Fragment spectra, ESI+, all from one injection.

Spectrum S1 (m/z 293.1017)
105.071	19 <C8H9+>
111.044	5 <C6H7O2+>
177.055	12 <C10H9O3+>
177.091	17 <C11H13O2+>
191.034	44 <C10H7O4+>
192.038	5
205.050	27 <C11H9O4+ (loss of C4H8O2)>
205.086	22 <C12H13O3+ (loss of C3H4O3)>
233.081	100 <C13H13O4+ (loss of C2H4O2)>
234.084	16
251.091	4 <C13H15O5+ (loss of C2H2O)>
Assignment: Ion C15H17O6+, likely [M+H]+ of C15H16O6; structure open. It comes off at 653 s.

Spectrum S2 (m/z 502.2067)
72.082	59 <C4H10N+>
81.071	24 <C6H9+>
89.061	28 <C4H9O2+>
100.113	26 <C6H14N+>
101.060	34 <C5H9O2+>
105.071	30 <C8H9+>
115.076	33 <C6H11O2+>
133.102	30 <C10H13+>
135.081	38 <C9H11O+>
151.039	62 <C8H7O3+>
154.050	72 <C7H8NO3+>
157.101	35 <C12H13+>
170.045	44 <C7H8NO4+>
173.096	37 <C12H13O+>
183.118	24 <C14H15+>
185.133	100 <C14H17+>
189.091	29 <C12H13O2+>
211.112	61 <C15H15O+>
213.128	86 <C15H17O+>
235.112	23 <C17H15O+>
237.128	44 <C17H17O+>
239.107	51 <C16H15O2+>
241.123	31 <C16H17O2+>
253.122	31 <C17H17O2+>
263.107	52 <C18H15O2+>
265.122	63 <C18H17O2+>
281.118	29 <C18H17O3+>
283.133	27 <C18H19O3+>
318.149	62 <C21H20NO2+>
319.133	24 <C21H19O3+>
336.160	61 <C21H22NO3+>
346.145	39
364.155	37 <C22H22NO4+>
382.166	23 <C22H24NO5+>
413.265	62
486.359	31
Assignment: Ion C26H32NO9+, likely [M+H]+ of C26H31NO9; structure open. It comes off at 655 s.

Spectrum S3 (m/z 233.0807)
73.029	8 <C3H5O2+>
93.071	6 <C7H9+>
95.086	4
101.060	4 <C5H9O2+>
105.071	39 <C8H9+>
109.065	4 <C7H9O+>
117.055	3 <C5H9O3+>
119.086	4 <C9H11+>
121.065	8 <C8H9O+>
129.055	4 <C6H9O3+>
135.045	4 <C8H7O2+ (loss of C5H6O2)>
177.055	36 <C10H9O3+ (loss of C3H4O)>
177.091	48 <C11H13O2+ (loss of C2O2)>
178.058	5
178.095	5
187.075	6 <C12H11O2+ (loss of CH2O2)>
188.093	5
190.063	5
191.034	80 <C10H7O4+ (loss of C3H6)>
191.069	5
192.038	10
205.050	21 <C11H9O4+ (loss of C2H4)>
205.086	53 <C12H13O3+ (loss of CO)>
206.054	3
206.090	7
215.070	8 <C13H11O3+ (loss of H2O)>
233.081	100 <C13H13O4+ precursor>
Assignment: Composition C13H13O4+; not identified further. May be an in-source fragment of S1. It comes off at 655 s.

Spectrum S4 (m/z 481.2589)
105.071	100 <C8H9+>
106.074	9
117.055	12 <C5H9O3+>
135.081	69 <C9H11O+>
136.084	6
209.118	74 <C12H17O3+>
210.121	10
227.084	13
337.253	6 <C24H33O+>
339.290	10
355.263	8
403.175	10
427.320	8
Assignment: Ion C29H37O6+, likely [M+H]+ of C29H36O6; structure open. Likely class: Benzene and substituted derivatives. It comes off at 657 s.

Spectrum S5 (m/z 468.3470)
59.050	17 <C3H7O+>
72.082	9 <C4H10N+>
73.066	8 <C4H9O+>
76.040	61 <C2H6NO2+>
83.086	10 <C6H11+>
90.092	11 <C4H12NO+>
95.086	8 <C7H11+>
100.113	83 <C6H14N+>
101.060	8 <C5H9O2+>
105.070	20 <C8H9+>
107.086	12 <C8H11+>
115.076	15 <C6H11O2+>
117.055	9 <C5H9O3+>
121.065	32 <C8H9O+>
132.102	64 <C6H14NO2+>
135.081	32 <C9H11O+>
159.117	11 <C12H15+>
199.149	12 <C15H19+>
209.134	22 <C16H17+>
211.149	8 <C16H19+>
213.164	18 <C16H21+>
214.144	20 <C11H20NO3+>
227.083	50
227.144	28 <C16H19O+>
227.179	15 <C17H23+>
229.081	21
295.241	8
319.243	55 <C24H31+>
320.247	16
337.253	100 <C24H33O+>
338.257	30
355.262	10 <C24H35O2+>
380.389	19
446.041	16
451.463	15
468.350	28 <C30H46NO3+ precursor>
Assignment: Composition C30H46NO3+; not identified further. This ion alone may not settle the call. It comes off at 659 s.

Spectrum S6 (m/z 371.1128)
309.112	4 <C19H17O4+ (loss of CH2O3)>
325.107	8 <C19H17O5+ (loss of CH2O2)>
327.123	7 <C19H19O5+ (loss of CO2)>
329.102	53 <C18H17O6+ (loss of C2H2O)>
330.105	11
338.078	60 <C19H14O6+•>
339.082	13
353.102	100 <C20H17O6+ (loss of H2O)>
354.105	25
369.060	12
Assignment: Ion C20H19O7+, likely [M+H]+ of C20H18O7; structure open. It comes off at 659 s.

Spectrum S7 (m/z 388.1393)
121.065	35 <C8H9O+>
325.108	5 <C19H17O5+ (loss of CH5NO2)>
327.123	8 <C19H19O5+ (loss of CH3NO2)>
329.102	39 <C18H17O6+ (loss of C2H5NO)>
330.106	8
338.079	40 <C19H14O6+•>
339.082	9
353.102	100 <C20H17O6+ (loss of H2O + NH3)>
354.105	24
Assignment: Ion C20H22NO7+, likely [M+NH4]+ of C20H18O7; structure open. It comes off at 659 s.

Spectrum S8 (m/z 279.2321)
57.071	12 <C4H9+>
67.055	64 <C5H7+>
69.071	18 <C5H9+>
71.087	40 <C5H11+>
81.071	100 <C6H9+>
83.086	20 <C6H11+>
85.102	48 <C6H13+>
91.055	12 <C7H7+>
93.071	16 <C7H9+>
95.086	94 <C7H11+>
99.081	51 <C6H11O+>
105.071	34 <C8H9+>
107.086	21 <C8H11+>
109.102	45 <C8H13+>
113.097	69 <C7H13O+>
121.102	27 <C9H13+>
123.117	32 <C9H15+>
133.102	27 <C10H13+>
135.081	35 <C9H11O+>
135.117	17 <C10H15+>
137.133	27 <C10H17+>
147.117	26 <C11H15+>
149.024	24
149.133	23 <C11H17+>
151.149	12 <C11H19+>
163.112	10 <C11H15O+>
165.128	13 <C11H17O+>
173.133	13
193.051	13
199.149	12 <C15H19+ (loss of C3H12O2)>
201.128	24
219.175	35 <C15H23O+ (loss of C3H8O)>
260.106	13
261.185	12
261.221	16 <C18H29O+ (loss of H2O)>
279.232	83 <C18H31O2+ precursor>
Assignment: Composition C18H31O2+; not identified further. It comes off at 659 s.

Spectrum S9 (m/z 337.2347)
59.050	1 <C3H7O+>
71.086	3 <C5H11+>
81.071	3 <C6H9+>
85.066	1 <C5H9O+>
89.060	1
93.071	1 <C7H9+>
95.086	2 <C7H11+>
101.060	3 <C5H9O2+>
105.071	27 <C8H9+>
106.074	1
107.086	1 <C8H11+>
109.102	1 <C8H13+>
115.076	3 <C6H11O2+>
121.065	4 <C8H9O+>
121.101	2 <C9H13+>
129.055	4 <C6H9O3+>
133.102	1 <C10H13+>
135.081	1 <C9H11O+>
209.133	4
227.143	2
311.055	10
319.242	3
321.255	1
337.234	100 <C18H34NaO4+ precursor>
Assignment: Ion C18H34NaO4+, likely [M+Na]+ of C18H34O4; structure open. It comes off at 660 s.

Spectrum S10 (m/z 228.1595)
83.050	100 <C5H7O+>
84.053	6
86.061	6 <C4H8NO+>
86.097	20 <C5H12N+>
135.081	24 <C9H11O+ (loss of C3H11NO2)>
137.096	5 <C9H13O+ (loss of C3H9NO2)>
155.016	5
162.967	10
163.940	11
165.091	49 <C10H13O2+ (loss of C2H9NO)>
166.095	6
181.951	10
Assignment: Composition C12H22NO3+; not identified further. It comes off at 662 s.

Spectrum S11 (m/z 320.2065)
59.050	8
69.071	4 <C5H9+>
71.050	10 <C4H7O+>
71.087	7 <C5H11+>
73.066	45 <C4H9O+>
81.071	6 <C6H9+>
83.086	4 <C6H11+>
87.081	26 <C5H11O+>
89.061	100 <C4H9O2+>
90.064	4
95.050	4 <C6H7O+>
95.086	4 <C7H11+>
99.045	12 <C5H7O2+>
101.060	14 <C5H9O2+>
105.071	66 <C8H9+>
105.092	6 <C5H13O2+>
106.074	5
107.086	5 <C8H11+>
109.102	4 <C8H13+>
111.045	5 <C6H7O2+>
113.060	5 <C6H9O2+>
115.076	37 <C6H11O2+>
121.065	4 <C8H9O+>
121.102	4 <C9H13+>
123.117	4 <C9H15+>
129.055	6 <C6H9O3+>
129.091	8 <C7H13O2+>
135.081	5 <C9H11O+>
143.071	95 <C7H11O3+>
143.107	27 <C8H15O2+>
144.074	7
149.133	6 <C11H17+>
161.117	23 <C8H17O3+>
175.112	5 <C12H15O+>
185.081	11
243.159	5 <C13H23O4+ (loss of C2H7NO2)>
Assignment: Ion C15H30NO6+, likely [M+NH4]+ of C15H26O6; structure open. It comes off at 663 s.

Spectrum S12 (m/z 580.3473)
57.034	4 <C3H5O+>
73.066	24 <C4H9O+>
89.061	7
100.113	7
101.060	9 <C5H9O2+>
115.076	80 <C6H11O2+>
116.079	6
117.055	97 <C5H9O3+>
118.059	8
129.091	5 <C7H13O2+>
135.081	100 <C9H11O+>
136.084	10
143.071	9 <C7H11O3+>
161.096	13 <C11H13O+>
173.096	82 <C12H13O+>
174.100	11
189.113	10 <C9H17O4+>
191.056	8 <C7H11O6+>
191.107	46 <C12H15O2+>
192.111	5
209.118	89 <C12H17O3+>
210.121	14
227.084	4
233.117	9 <C14H17O3+>
251.128	15 <C14H19O4+>
263.164	14 <C16H23O3+>
279.195	23 <C17H27O3+>
280.199	4
281.175	31 <C16H25O4+>
282.178	6
293.154	4 <C20H21O2+>
325.128	7 <C16H21O7+>
337.251	5
355.263	12 <C24H35O2+>
414.300	5 <C26H40NO3+>
Assignment: Ion C31H50NO9+, likely [M+NH4]+ of C31H46O9; structure open. Likely class: Benzene and substituted derivatives. It comes off at 664 s.

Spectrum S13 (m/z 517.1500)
109.029	19 <C6H5O2+>
117.055	15 <C5H9O3+>
151.039	52 <C8H7O3+>
152.043	7
173.096	16 <C12H13O+>
191.107	5 <C12H15O2+>
213.128	4 <C15H17O+>
233.117	4 <C14H17O3+>
309.259	4
311.092	6 <C18H15O5+>
318.149	4
325.070	5 <C18H13O6+>
353.066	100 <C19H13O7+>
354.071	35
355.074	5
355.262	5
356.267	5
454.141	5
481.129	8 <C29H21O7+ (loss of 2 H2O)>
499.138	7 <C29H23O8+ (loss of H2O)>
517.148	5 <C29H25O9+ precursor>
Assignment: Ion C29H25O9+, likely [M+H]+ of C29H24O9; structure open. It comes off at 664 s.

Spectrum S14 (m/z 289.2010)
71.087	8 <C5H11+>
73.066	6 <C4H9O+>
83.050	4 <C5H7O+>
101.060	6 <C5H9O2+>
111.045	13 <C6H7O2+>
129.055	100 <C6H9O3+>
130.059	7
141.091	20 <C8H13O2+>
201.112	5 <C10H17O4+ (loss of C5H12O)>
Assignment: Ion C15H29O5+, likely [M+H]+ of C15H28O5; structure open. Likely class: Fatty Acyls. It comes off at 665 s.

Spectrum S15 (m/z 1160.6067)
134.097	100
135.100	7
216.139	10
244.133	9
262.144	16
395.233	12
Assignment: Not annotated. It comes off at 665 s.

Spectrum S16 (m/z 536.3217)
71.050	5 <C4H7O+>
73.066	6 <C4H9O+>
76.040	5
89.060	4
105.071	6 <C8H9+>
115.076	5 <C6H11O2+>
117.055	22 <C5H9O3+>
121.065	6 <C8H9O+>
135.081	41 <C9H11O+>
143.107	19 <C8H15O2+>
145.086	100 <C7H13O3+>
146.089	8
161.096	9 <C11H13O+>
173.021	8
173.096	50 <C12H13O+>
174.100	7
191.107	13 <C12H15O2+>
209.075	5
209.117	54 <C12H17O3+>
210.121	7
227.084	12
279.160	8 <C16H23O4+>
281.174	5 <C16H25O4+>
282.280	8 <C18H36NO+>
337.252	9 <C24H33O+>
355.263	21 <C24H35O2+>
379.079	11
414.302	8 <C26H40NO3+>
467.315	6
Assignment: Ion C29H46NO8+, likely [M+NH4]+ of C29H42O8; structure open. Likely class: Benzene and substituted derivatives. It comes off at 666 s.

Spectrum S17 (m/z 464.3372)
90.056	100 <C3H8NO2+>
90.092	45
95.087	7 <C7H11+>
105.071	10 <C8H9+>
107.086	8 <C8H11+>
109.102	8 <C8H13+>
115.075	8
121.065	6
121.102	8 <C9H13+>
135.081	14
135.117	12 <C10H15+>
147.117	7 <C11H15+>
149.132	7 <C11H17+>
159.117	5 <C12H15+>
161.132	8 <C12H17+>
172.097	16 <C8H14NO3+>
201.164	9 <C15H21+>
203.144	8 <C14H19O+>
209.117	33
211.149	11 <C16H19+>
213.164	7 <C16H21+>
215.180	16 <C16H23+>
225.164	7 <C17H21+>
227.179	6 <C17H23+>
229.159	13 <C16H21O+>
229.195	7 <C17H25+>
243.174	7 <C17H23O+>
243.211	6 <C18H27+>
321.258	38 <C24H33+>
322.262	11
337.252	10
339.268	64 <C24H35O+>
340.272	16
412.283	10
428.316	65 <C27H42NO3+ (loss of 2 H2O)>
429.319	21
Assignment: Formula C27H45NO5, ion [M+H]+. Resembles Ala-DCA (CC(NC(=O)CCC(C)C1CCC2C3CCC4CC(O)CCC4(C)C3CC(O)C12C)C(=O)O) but not peak for peak; possibly an isomer. It comes off at 670 s.

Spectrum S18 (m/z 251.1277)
69.034	13 <C4H5O+>
86.097	6
105.071	100 <C8H9+>
106.074	9
117.055	47 <C5H9O3+>
121.029	12 <C7H5O2+>
135.081	5 <C9H11O+>
149.133	5 <C11H17+>
173.133	6 <C13H17+ (loss of CH2O4)>
211.145	15
Assignment: Ion C14H19O4+, likely [M+H]+ of C14H18O4; structure open. It comes off at 671 s.

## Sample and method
Source: Fusarium fujikuroi
Acquired on: Q Exactive
Material: culture extract
Treatment: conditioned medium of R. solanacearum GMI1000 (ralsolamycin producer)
Medium: low-nitrogen ICI medium (6 mM NH4NO3)
Project: Fusarium
